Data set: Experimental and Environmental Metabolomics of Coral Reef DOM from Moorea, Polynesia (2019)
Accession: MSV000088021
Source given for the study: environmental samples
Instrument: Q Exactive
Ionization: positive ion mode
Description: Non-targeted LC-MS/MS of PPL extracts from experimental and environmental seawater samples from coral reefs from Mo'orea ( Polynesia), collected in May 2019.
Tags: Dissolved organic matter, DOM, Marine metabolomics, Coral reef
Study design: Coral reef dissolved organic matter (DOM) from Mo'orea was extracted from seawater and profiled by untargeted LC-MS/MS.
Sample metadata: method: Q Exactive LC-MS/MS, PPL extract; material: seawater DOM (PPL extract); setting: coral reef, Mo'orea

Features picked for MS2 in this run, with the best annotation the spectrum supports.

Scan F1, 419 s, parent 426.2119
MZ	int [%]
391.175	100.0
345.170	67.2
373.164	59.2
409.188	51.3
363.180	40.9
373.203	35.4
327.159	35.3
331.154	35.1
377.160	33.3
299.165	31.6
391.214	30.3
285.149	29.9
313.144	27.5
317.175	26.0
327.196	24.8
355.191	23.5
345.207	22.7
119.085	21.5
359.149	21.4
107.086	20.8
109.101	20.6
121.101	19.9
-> C21H32NO8+; most likely C21H28O8 as [M+NH4]+. No structure assigned.
Peak formulas, by exact mass: 107.086 = C8H11+ | 109.101 = C8H13+ | 119.085 = C9H11+ | 121.101 = C9H13+ | 285.149 = C18H21O3+ | 299.165 = C19H23O3+ | 313.144 = C19H21O4+ | 317.175 = C19H25O4+ | 327.159 = C20H23O4+ (CH9NO4 lost) | 331.154 = C19H23O5+ (C2H9NO3 lost) | 345.170 = C20H25O5+ (CH7NO3 lost) | 359.149 = C20H23O6+ (CH9NO2 lost) | 363.180 = C20H27O6+ (CH5NO2 lost) | 373.164 = C21H25O6+ (2 H2O + NH3 lost) | 377.160 = C20H25O7+ (CH7NO lost) | 391.175 = C21H27O7+ (H2O + NH3 lost)

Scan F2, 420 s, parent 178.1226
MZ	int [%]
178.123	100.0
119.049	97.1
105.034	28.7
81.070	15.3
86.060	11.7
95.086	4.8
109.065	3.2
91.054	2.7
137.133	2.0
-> C11H16NO+; most likely C11H15NO as [M+H]+. No structure assigned.
Peak formulas, by exact mass: 81.070 = C6H9+ (C5H7NO lost) | 86.060 = C4H8NO+ (C7H8 lost) | 95.086 = C7H11+ (C4H5NO lost) | 105.034 = C7H5O+ (C4H11N lost) | 119.049 = C8H7O+ (C3H9N lost) | 178.123 = C11H16NO+ precursor

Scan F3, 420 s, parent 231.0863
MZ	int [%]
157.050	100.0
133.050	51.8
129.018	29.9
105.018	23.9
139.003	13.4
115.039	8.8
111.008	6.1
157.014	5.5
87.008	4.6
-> C10H15O6+; most likely C10H14O6 as [M+H]+. No structure assigned.
Peak formulas, by exact mass: 87.008 = C3H3O3+ | 105.018 = C3H5O4+ | 111.008 = C5H3O3+ | 115.039 = C5H7O3+ | 129.018 = C5H5O4+ | 133.050 = C5H9O4+ (C5H6O2 lost) | 157.014 = C6H5O5+ (C4H10O lost) | 157.050 = C7H9O4+ (C3H6O2 lost)
Ranked candidates: 5-ethoxy-3-ethoxycarbonyl-3-hydroxy-5-oxopentanoic acid, CCOC(=O)CC(O)(CC(=O)O)C(=O)OCC as [M+H-H2O]+ (0.07) | CCOC(=O)CC(=O)CC(=O)C(=O)OCC as [M+H]+ (in silico) (0.06) | CCOC(=O)CC(O)(CC(=O)OCC)C(=O)O as [M+H-H2O]+ (0.05) | other (0.82)

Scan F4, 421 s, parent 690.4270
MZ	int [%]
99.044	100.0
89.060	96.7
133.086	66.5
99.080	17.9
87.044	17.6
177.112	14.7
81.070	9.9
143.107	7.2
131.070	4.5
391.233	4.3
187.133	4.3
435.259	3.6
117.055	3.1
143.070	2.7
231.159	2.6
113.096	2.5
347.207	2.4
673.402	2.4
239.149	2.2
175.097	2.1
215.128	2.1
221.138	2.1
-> C31H64NO15+; most likely C31H60O15 as [M+NH4]+. No structure assigned.
Peak formulas, by exact mass: 81.070 = C6H9+ | 87.044 = C4H7O2+ | 89.060 = C4H9O2+ | 99.044 = C5H7O2+ | 99.080 = C6H11O+ | 131.070 = C6H11O3+ | 133.086 = C6H13O3+ | 143.107 = C8H15O2+ | 177.112 = C8H17O4+ | 187.133 = C10H19O3+
Ranked candidates for C31H60O15 [M+NH4]+: C#CCOCCOCCOCCOCCOCCOCCOCCOCCOCCOCCOCCOCCOCCOCCO (0.19) | C=CC(=O)OCCOCCOCCOCCOCCOCCOCCOCCOCCOCCOCCOCCOCCOCC (0.06) | other (0.75)

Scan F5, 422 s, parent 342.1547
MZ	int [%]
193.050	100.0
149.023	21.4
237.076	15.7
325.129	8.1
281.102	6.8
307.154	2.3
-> C16H24NO7+; most likely C16H20O7 as [M+NH4]+. No structure assigned.
Peak formulas, by exact mass: 149.023 = C8H5O3+ | 193.050 = C10H9O4+ | 237.076 = C12H13O5+ | 281.102 = C14H17O6+ (C2H7NO lost) | 325.129 = C16H21O7+ (NH3 lost)
Ranked candidates for C16H20O7 [M+NH4]+: O=C1OCCOCCOCCOCCOC(=O)c2cccc1c2 (0.27) | O=C1OCCOCCOCCOCCOC(=O)c2ccccc21 (0.08) | O=C1OCCOCCOCCOCCOC(=O)c2ccc1cc2 (0.04) | other (0.61)

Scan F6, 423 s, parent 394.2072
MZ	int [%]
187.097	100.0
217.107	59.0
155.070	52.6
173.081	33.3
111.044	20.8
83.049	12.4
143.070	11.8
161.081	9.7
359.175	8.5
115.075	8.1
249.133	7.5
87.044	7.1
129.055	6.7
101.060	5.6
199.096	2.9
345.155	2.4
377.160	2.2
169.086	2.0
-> C17H32NO9+; most likely C17H28O9 as [M+NH4]+. No structure assigned.
Peak formulas, by exact mass: 83.049 = C5H7O+ | 87.044 = C4H7O2+ | 101.060 = C5H9O2+ | 111.044 = C6H7O2+ | 115.075 = C6H11O2+ | 129.055 = C6H9O3+ | 143.070 = C7H11O3+ | 155.070 = C8H11O3+ | 161.081 = C7H13O4+ | 173.081 = C8H13O4+ | 187.097 = C9H15O4+ | 217.107 = C10H17O5+ | 249.133 = C11H21O6+
Ranked candidates for C17H28O9 [M+NH4]+: COC(=O)CCCCC(=O)OCCOCCOC(=O)CCCCC(=O)O (in silico) (0.14) | other (0.86)

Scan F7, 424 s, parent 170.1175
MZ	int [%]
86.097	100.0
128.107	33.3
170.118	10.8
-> Composition C9H16NO2+; not identified further. Possibly formed in the source.
Peak formulas, by exact mass: 86.097 = C5H12N+ (C4H4O2 lost) | 128.107 = C7H14NO+ (C2H2O lost) | 170.118 = C9H16NO2+ precursor

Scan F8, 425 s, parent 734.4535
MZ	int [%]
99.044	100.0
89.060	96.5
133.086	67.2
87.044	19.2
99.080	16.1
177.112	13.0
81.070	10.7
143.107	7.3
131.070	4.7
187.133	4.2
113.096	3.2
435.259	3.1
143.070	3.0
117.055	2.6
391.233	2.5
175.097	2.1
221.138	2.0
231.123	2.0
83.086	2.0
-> C33H68NO16+; most likely C33H64O16 as [M+NH4]+. No structure assigned.
Peak formulas, by exact mass: 81.070 = C6H9+ | 87.044 = C4H7O2+ | 89.060 = C4H9O2+ | 99.044 = C5H7O2+ | 99.080 = C6H11O+ | 131.070 = C6H11O3+ | 133.086 = C6H13O3+ | 143.107 = C8H15O2+ | 177.112 = C8H17O4+ | 187.133 = C10H19O3+

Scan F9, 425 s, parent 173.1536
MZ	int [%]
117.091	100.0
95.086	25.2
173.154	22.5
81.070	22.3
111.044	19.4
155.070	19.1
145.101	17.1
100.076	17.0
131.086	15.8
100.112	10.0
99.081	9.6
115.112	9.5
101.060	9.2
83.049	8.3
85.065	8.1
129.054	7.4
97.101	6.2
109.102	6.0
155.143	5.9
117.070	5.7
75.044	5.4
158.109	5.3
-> C10H21O2+; most likely C10H20O2 as [M+H]+. No structure assigned.
Peak formulas, by exact mass: 75.044 = C3H7O2+ (C7H14 lost) | 81.070 = C6H9+ (C4H12O2 lost) | 83.049 = C5H7O+ (C5H14O lost) | 85.065 = C5H9O+ (C5H12O lost) | 95.086 = C7H11+ (C3H10O2 lost) | 97.101 = C7H13+ (C3H8O2 lost) | 99.081 = C6H11O+ (C4H10O lost) | 101.060 = C5H9O2+ (C5H12 lost) | 109.102 = C8H13+ (C2H8O2 lost) | 115.112 = C7H15O+ (C3H6O lost) | 117.091 = C6H13O2+ (C4H8 lost) | 155.143 = C10H19O+ (H2O lost) | 173.154 = C10H21O2+ precursor

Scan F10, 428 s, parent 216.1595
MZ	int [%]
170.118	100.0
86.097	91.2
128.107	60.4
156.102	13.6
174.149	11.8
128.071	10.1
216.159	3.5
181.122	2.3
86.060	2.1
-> Ethyl 3-(N-butylacetamido)propionate, CCCCN(CCC(=O)OCC)C(C)=O; C11H21NO3, [M+H]+. No standard was run.
Peak formulas, by exact mass: 86.097 = C5H12N+ | 128.071 = C6H10NO2+ (C5H12O lost) | 128.107 = C7H14NO+ (C4H8O2 lost) | 156.102 = C8H14NO2+ (C3H8O lost) | 170.118 = C9H16NO2+ (C2H6O lost) | 174.149 = C9H20NO2+ (C2H2O lost) | 216.159 = C11H22NO3+ precursor
Ranked candidates for C11H21NO3 [M+H]+: Ethyl 3-(N-butylacetamido)propionate, CCCCN(CCC(=O)OCC)C(C)=O (0.95) | other (0.05)

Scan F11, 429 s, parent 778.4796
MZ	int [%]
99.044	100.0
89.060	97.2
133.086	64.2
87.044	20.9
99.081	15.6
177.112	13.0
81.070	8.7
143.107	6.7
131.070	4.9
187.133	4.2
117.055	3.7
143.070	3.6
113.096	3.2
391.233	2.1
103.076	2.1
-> C35H72NO17+; most likely C35H68O17 as [M+NH4]+. No structure assigned.
Peak formulas, by exact mass: 81.070 = C6H9+ | 87.044 = C4H7O2+ | 89.060 = C4H9O2+ | 99.044 = C5H7O2+ | 99.081 = C6H11O+ | 131.070 = C6H11O3+ | 133.086 = C6H13O3+ | 143.107 = C8H15O2+ | 177.112 = C8H17O4+ | 187.133 = C10H19O3+
Ranked candidates for C35H68O17 [M+NH4]+: C#CCOCCOCCOCCOCCOCCOCCOCCOCCOCCOCCOCCOCCOCCOCCOCCOCCO (0.16) | other (0.84)

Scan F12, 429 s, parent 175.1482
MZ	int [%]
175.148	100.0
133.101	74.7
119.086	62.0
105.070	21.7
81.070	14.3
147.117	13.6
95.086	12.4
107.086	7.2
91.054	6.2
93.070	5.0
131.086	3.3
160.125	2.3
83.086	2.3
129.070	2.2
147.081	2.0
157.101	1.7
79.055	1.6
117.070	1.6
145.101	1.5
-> Composition C13H19+; not identified further.
Peak formulas, by exact mass: 81.070 = C6H9+ (C7H10 lost) | 91.054 = C7H7+ (C6H12 lost) | 93.070 = C7H9+ (C6H10 lost) | 95.086 = C7H11+ (C6H8 lost) | 105.070 = C8H9+ (C5H10 lost) | 107.086 = C8H11+ (C5H8 lost) | 119.086 = C9H11+ (C4H8 lost) | 131.086 = C10H11+ (C3H8 lost) | 133.101 = C10H13+ (C3H6 lost) | 147.117 = C11H15+ (C2H4 lost) | 175.148 = C13H19+ precursor
Ranked candidates for C13H20O [M+H-H2O]+: 2,5,5-trimethyl-1,3,6,7-tetrahydronaphthalen-2-ol, CC1(O)CC=C2C(=CCCC2(C)C)C1 (0.12) | CC1=CC2=CC(O)CC(C)(C)C2CC1 (in silico) (0.03) | other (0.85)

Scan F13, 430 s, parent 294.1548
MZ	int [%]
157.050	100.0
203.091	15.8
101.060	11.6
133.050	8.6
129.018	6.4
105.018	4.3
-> [M+NH4]+ of Triethyl citrate (C12H20O7); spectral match. CCOC(=O)CC(O)(CC(=O)OCC)C(=O)OCC.
Peak formulas, by exact mass: 105.018 = C3H5O4+ | 129.018 = C5H5O4+ | 133.050 = C5H9O4+ | 157.050 = C7H9O4+ | 203.091 = C9H15O5+ (C3H9NO2 lost)

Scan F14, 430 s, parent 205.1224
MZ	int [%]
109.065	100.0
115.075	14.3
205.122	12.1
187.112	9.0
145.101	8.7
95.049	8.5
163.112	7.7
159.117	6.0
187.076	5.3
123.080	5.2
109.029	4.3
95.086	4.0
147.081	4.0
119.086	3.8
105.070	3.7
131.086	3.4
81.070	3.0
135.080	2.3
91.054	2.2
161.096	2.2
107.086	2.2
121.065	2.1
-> Composition C13H17O2+; not identified further.
Peak formulas, by exact mass: 95.049 = C6H7O+ | 95.086 = C7H11+ | 109.029 = C6H5O2+ (C7H12 lost) | 109.065 = C7H9O+ (C6H8O lost) | 115.075 = C6H11O2+ (C7H6 lost) | 123.080 = C8H11O+ (C5H6O lost) | 145.101 = C11H13+ (C2H4O2 lost) | 159.117 = C12H15+ (CH2O2 lost) | 163.112 = C11H15O+ (C2H2O lost) | 187.112 = C13H15O+ (H2O lost) | 205.122 = C13H17O2+ precursor

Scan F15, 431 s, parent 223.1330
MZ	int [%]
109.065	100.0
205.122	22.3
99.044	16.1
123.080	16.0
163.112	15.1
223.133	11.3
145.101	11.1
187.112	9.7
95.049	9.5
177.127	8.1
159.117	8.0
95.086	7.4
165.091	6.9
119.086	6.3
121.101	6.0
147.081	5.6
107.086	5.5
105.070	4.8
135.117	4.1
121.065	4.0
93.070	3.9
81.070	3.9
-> Composition C13H19O3+; not identified further.
Peak formulas, by exact mass: 95.049 = C6H7O+ | 95.086 = C7H11+ | 99.044 = C5H7O2+ | 105.070 = C8H9+ | 107.086 = C8H11+ | 109.065 = C7H9O+ | 119.086 = C9H11+ | 121.101 = C9H13+ | 123.080 = C8H11O+ | 135.117 = C10H15+ (C3H4O3 lost) | 145.101 = C11H13+ (C2H6O3 lost) | 147.081 = C10H11O+ (C3H8O2 lost) | 159.117 = C12H15+ (CH2O2 + H2O lost) | 163.112 = C11H15O+ (C2H4O2 lost) | 165.091 = C10H13O2+ (C3H6O lost) | 177.127 = C12H17O+ (CH2O2 lost) | 187.112 = C13H15O+ (2 H2O lost) | 205.122 = C13H17O2+ (H2O lost) | 223.133 = C13H19O3+ precursor

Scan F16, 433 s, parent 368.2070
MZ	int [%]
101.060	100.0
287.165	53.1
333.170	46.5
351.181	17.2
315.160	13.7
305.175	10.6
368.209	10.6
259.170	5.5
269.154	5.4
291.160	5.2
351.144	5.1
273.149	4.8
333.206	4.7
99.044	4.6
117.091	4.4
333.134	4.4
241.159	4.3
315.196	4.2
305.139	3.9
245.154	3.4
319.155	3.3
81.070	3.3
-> C19H30NO6+; most likely C19H26O6 as [M+NH4]+. No structure assigned.
Peak formulas, by exact mass: 99.044 = C5H7O2+ | 101.060 = C5H9O2+ | 117.091 = C6H13O2+ | 241.159 = C17H21O+ | 259.170 = C17H23O2+ | 269.154 = C18H21O2+ (CH9NO4 lost) | 273.149 = C17H21O3+ (C2H9NO3 lost) | 287.165 = C18H23O3+ (CH7NO3 lost) | 291.160 = C17H23O4+ (C2H7NO2 lost) | 305.175 = C18H25O4+ (CH5NO2 lost) | 315.160 = C19H23O4+ (2 H2O + NH3 lost) | 333.170 = C19H25O5+ (H2O + NH3 lost) | 351.181 = C19H27O6+ (NH3 lost) | 368.209 = C19H30NO6+ precursor

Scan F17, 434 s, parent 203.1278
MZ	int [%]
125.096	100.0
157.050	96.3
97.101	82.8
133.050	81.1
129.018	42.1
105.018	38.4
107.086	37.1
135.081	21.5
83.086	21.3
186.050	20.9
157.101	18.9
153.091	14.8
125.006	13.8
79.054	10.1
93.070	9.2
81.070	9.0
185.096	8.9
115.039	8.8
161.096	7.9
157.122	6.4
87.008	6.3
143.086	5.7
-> C10H19O4+; most likely C10H18O4 as [M+H]+. No structure assigned.
Peak formulas, by exact mass: 79.054 = C6H7+ | 81.070 = C6H9+ | 83.086 = C6H11+ | 87.008 = C3H3O3+ | 93.070 = C7H9+ | 97.101 = C7H13+ | 105.018 = C3H5O4+ (C7H14 lost) | 107.086 = C8H11+ (C2H8O4 lost) | 115.039 = C5H7O3+ (C5H12O lost) | 125.096 = C8H13O+ (C2H6O3 lost) | 133.050 = C5H9O4+ (C5H10 lost) | 135.081 = C9H11O+ (CH8O3 lost) | 153.091 = C9H13O2+ (CH6O2 lost) | 157.122 = C9H17O2+ (CH2O2 lost)

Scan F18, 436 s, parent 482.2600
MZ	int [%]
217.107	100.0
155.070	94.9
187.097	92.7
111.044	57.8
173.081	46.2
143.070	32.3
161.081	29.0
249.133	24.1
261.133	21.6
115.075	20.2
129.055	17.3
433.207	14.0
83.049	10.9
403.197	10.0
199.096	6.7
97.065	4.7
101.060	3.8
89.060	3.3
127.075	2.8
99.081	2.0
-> C21H40NO11+; most likely C21H36O11 as [M+NH4]+. No structure assigned.
Peak formulas, by exact mass: 83.049 = C5H7O+ | 97.065 = C6H9O+ | 111.044 = C6H7O2+ | 115.075 = C6H11O2+ | 129.055 = C6H9O3+ | 143.070 = C7H11O3+ | 155.070 = C8H11O3+ | 161.081 = C7H13O4+ | 173.081 = C8H13O4+ | 187.097 = C9H15O4+ | 199.096 = C10H15O4+ | 217.107 = C10H17O5+ | 249.133 = C11H21O6+ | 261.133 = C12H21O6+ | 403.197 = C19H31O9+ (C2H9NO2 lost) | 433.207 = C20H33O10+ (CH7NO lost)

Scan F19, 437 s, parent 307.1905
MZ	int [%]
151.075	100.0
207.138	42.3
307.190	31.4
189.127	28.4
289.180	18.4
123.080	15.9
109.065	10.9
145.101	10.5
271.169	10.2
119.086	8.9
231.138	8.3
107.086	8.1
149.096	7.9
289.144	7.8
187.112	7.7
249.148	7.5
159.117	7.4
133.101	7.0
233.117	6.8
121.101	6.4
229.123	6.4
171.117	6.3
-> Composition C18H27O4+; not identified further.
Peak formulas, by exact mass: 107.086 = C8H11+ | 109.065 = C7H9O+ | 119.086 = C9H11+ | 121.101 = C9H13+ | 123.080 = C8H11O+ | 133.101 = C10H13+ | 145.101 = C11H13+ | 149.096 = C10H13O+ | 151.075 = C9H11O2+ | 159.117 = C12H15+ | 171.117 = C13H15+ | 187.112 = C13H15O+ | 189.127 = C13H17O+ | 207.138 = C13H19O2+ | 229.123 = C15H17O2+ (C3H10O2 lost) | 231.138 = C15H19O2+ (C3H8O2 lost) | 233.117 = C14H17O3+ (C4H10O lost) | 249.148 = C15H21O3+ (C3H6O lost) | 271.169 = C18H23O2+ (2 H2O lost) | 289.180 = C18H25O3+ (H2O lost) | 307.190 = C18H27O4+ precursor

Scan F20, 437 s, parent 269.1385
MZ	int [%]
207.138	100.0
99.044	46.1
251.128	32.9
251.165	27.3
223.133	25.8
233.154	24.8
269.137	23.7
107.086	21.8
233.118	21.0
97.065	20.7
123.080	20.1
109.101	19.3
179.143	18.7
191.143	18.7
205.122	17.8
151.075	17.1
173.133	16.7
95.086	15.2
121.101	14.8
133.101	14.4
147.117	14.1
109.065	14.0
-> Composition C14H21O5+; not identified further.
Peak formulas, by exact mass: 95.086 = C7H11+ | 97.065 = C6H9O+ | 99.044 = C5H7O2+ | 107.086 = C8H11+ | 109.065 = C7H9O+ | 109.101 = C8H13+ | 121.101 = C9H13+ | 123.080 = C8H11O+ | 133.101 = C10H13+ | 147.117 = C11H15+ | 151.075 = C9H11O2+ | 173.133 = C13H17+ (CH4O5 lost) | 179.143 = C12H19O+ (C2H2O4 lost) | 191.143 = C13H19O+ (CH2O4 lost) | 205.122 = C13H17O2+ (CH2O2 + H2O lost) | 207.138 = C13H19O2+ (CH2O3 lost) | 223.133 = C13H19O3+ (CH2O2 lost) | 233.118 = C14H17O3+ (2 H2O lost) | 251.128 = C14H19O4+ (H2O lost) | 269.137 = C14H21O5+ precursor

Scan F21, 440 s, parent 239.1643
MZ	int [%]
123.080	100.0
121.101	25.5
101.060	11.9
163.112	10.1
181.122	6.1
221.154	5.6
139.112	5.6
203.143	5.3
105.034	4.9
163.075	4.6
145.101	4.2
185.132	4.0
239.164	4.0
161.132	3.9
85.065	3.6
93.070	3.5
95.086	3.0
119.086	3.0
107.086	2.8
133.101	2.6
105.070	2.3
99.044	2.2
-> Composition C14H23O3+; not identified further.
Peak formulas, by exact mass: 101.060 = C5H9O2+ | 105.034 = C7H5O+ | 121.101 = C9H13+ | 123.080 = C8H11O+ | 139.112 = C9H15O+ | 145.101 = C11H13+ (C3H10O3 lost) | 163.112 = C11H15O+ (C3H8O2 lost) | 181.122 = C11H17O2+ (C3H6O lost) | 185.132 = C14H17+ (3 H2O lost) | 203.143 = C14H19O+ (2 H2O lost) | 221.154 = C14H21O2+ (H2O lost) | 239.164 = C14H23O3+ precursor

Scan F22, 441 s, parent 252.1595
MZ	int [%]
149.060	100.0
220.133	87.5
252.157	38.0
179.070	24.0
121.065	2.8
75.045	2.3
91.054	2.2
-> C14H22NO3+; most likely C14H21NO3 as [M+H]+. No structure assigned.
Peak formulas, by exact mass: 149.060 = C9H9O2+ | 179.070 = C10H11O3+ (C4H11N lost) | 220.133 = C13H18NO2+ (CH4O lost)
Ranked candidates for C14H21NO3 [M+H]+: CCN(CC)C(=O)c1cccc(C(OC)OC)c1 (in silico) (0.14) | N,N-diethyl-4-methoxy-3-(methoxymethyl)benzamide, CCN(CC)C(=O)c1ccc(OC)c(COC)c1 (0.04) | other (0.82)

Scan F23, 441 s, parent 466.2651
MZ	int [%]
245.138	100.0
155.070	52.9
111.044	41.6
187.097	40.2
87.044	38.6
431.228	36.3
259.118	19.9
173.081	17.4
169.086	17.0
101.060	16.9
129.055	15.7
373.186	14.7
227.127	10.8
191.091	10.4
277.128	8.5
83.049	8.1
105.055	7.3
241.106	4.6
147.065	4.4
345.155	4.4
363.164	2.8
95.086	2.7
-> C21H40NO10+; most likely C21H36O10 as [M+NH4]+. No structure assigned.
Peak formulas, by exact mass: 83.049 = C5H7O+ | 87.044 = C4H7O2+ | 101.060 = C5H9O2+ | 105.055 = C4H9O3+ | 111.044 = C6H7O2+ | 129.055 = C6H9O3+ | 147.065 = C6H11O4+ | 155.070 = C8H11O3+ | 169.086 = C9H13O3+ | 173.081 = C8H13O4+ | 187.097 = C9H15O4+ | 191.091 = C8H15O5+ | 227.127 = C12H19O4+ | 241.106 = C12H17O5+ | 245.138 = C12H21O5+ | 259.118 = C12H19O6+ | 277.128 = C12H21O7+ | 373.186 = C18H29O8+ (C3H11NO2 lost) | 431.228 = C21H35O9+ (H2O + NH3 lost)

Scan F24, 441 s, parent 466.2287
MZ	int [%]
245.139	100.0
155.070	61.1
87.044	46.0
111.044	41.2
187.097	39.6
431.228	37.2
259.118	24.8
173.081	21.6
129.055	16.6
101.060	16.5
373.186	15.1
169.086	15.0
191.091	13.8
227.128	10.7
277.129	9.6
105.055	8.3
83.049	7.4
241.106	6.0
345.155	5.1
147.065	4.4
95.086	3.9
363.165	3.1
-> C20H36NO11+; most likely C20H32O11 as [M+NH4]+. No structure assigned.
Peak formulas, by exact mass: 83.049 = C5H7O+ | 87.044 = C4H7O2+ | 101.060 = C5H9O2+ | 105.055 = C4H9O3+ | 111.044 = C6H7O2+ | 129.055 = C6H9O3+ | 147.065 = C6H11O4+ | 155.070 = C8H11O3+ | 169.086 = C9H13O3+ | 173.081 = C8H13O4+ | 187.097 = C9H15O4+ | 191.091 = C8H15O5+ | 227.128 = C12H19O4+ | 241.106 = C12H17O5+ | 245.139 = C12H21O5+ | 259.118 = C12H19O6+ | 277.129 = C12H21O7+ | 345.155 = C16H25O8+ | 373.186 = C18H29O8+ (C2H7NO3 lost)
Ranked candidates for C20H32O11 [M+NH4]+: CC(O)CC(=O)OC(C)CC(=O)OC(C)CC(=O)OC(C)CC(=O)OC(C)CC(=O)O (0.34) | other (0.66)

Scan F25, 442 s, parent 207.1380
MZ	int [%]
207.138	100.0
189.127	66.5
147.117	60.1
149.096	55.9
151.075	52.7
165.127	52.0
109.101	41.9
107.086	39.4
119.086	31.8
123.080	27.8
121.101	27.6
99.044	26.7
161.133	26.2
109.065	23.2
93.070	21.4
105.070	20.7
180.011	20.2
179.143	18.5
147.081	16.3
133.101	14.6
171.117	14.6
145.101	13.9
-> C13H19O2+; most likely C13H18O2 as [M+H]+. No structure assigned.
Peak formulas, by exact mass: 93.070 = C7H9+ | 99.044 = C5H7O2+ | 105.070 = C8H9+ | 107.086 = C8H11+ | 109.065 = C7H9O+ (C6H10O lost) | 109.101 = C8H13+ (C5H6O2 lost) | 119.086 = C9H11+ (C4H8O2 lost) | 121.101 = C9H13+ (C4H6O2 lost) | 123.080 = C8H11O+ (C5H8O lost) | 133.101 = C10H13+ (C3H6O2 lost) | 145.101 = C11H13+ (C2H6O2 lost) | 147.081 = C10H11O+ (C3H8O lost) | 147.117 = C11H15+ (C2H4O2 lost) | 149.096 = C10H13O+ (C3H6O lost) | 151.075 = C9H11O2+ (C4H8 lost) | 161.133 = C12H17+ (CH2O2 lost) | 165.127 = C11H17O+ (C2H2O lost) | 171.117 = C13H15+ (2 H2O lost) | 179.143 = C12H19O+ (CO lost) | 189.127 = C13H17O+ (H2O lost) | 207.138 = C13H19O2+ precursor
Ranked candidates for C13H18O2 [M+H]+: 4-Oxo-b-ionone, CC(=O)C=CC1=C(C)C(=O)CCC1(C)C (0.07) | CC1=CCC2(O1)C(C)=CC(=O)CC2(C)C (0.06) | 3,5,5-trimethyl-4-[(E)-3-oxobut-1-enyl]cyclohex-3-en-1-one, CC(=O)C=CC1=C(C)CC(=O)CC1(C)C (0.05) | other (0.82)
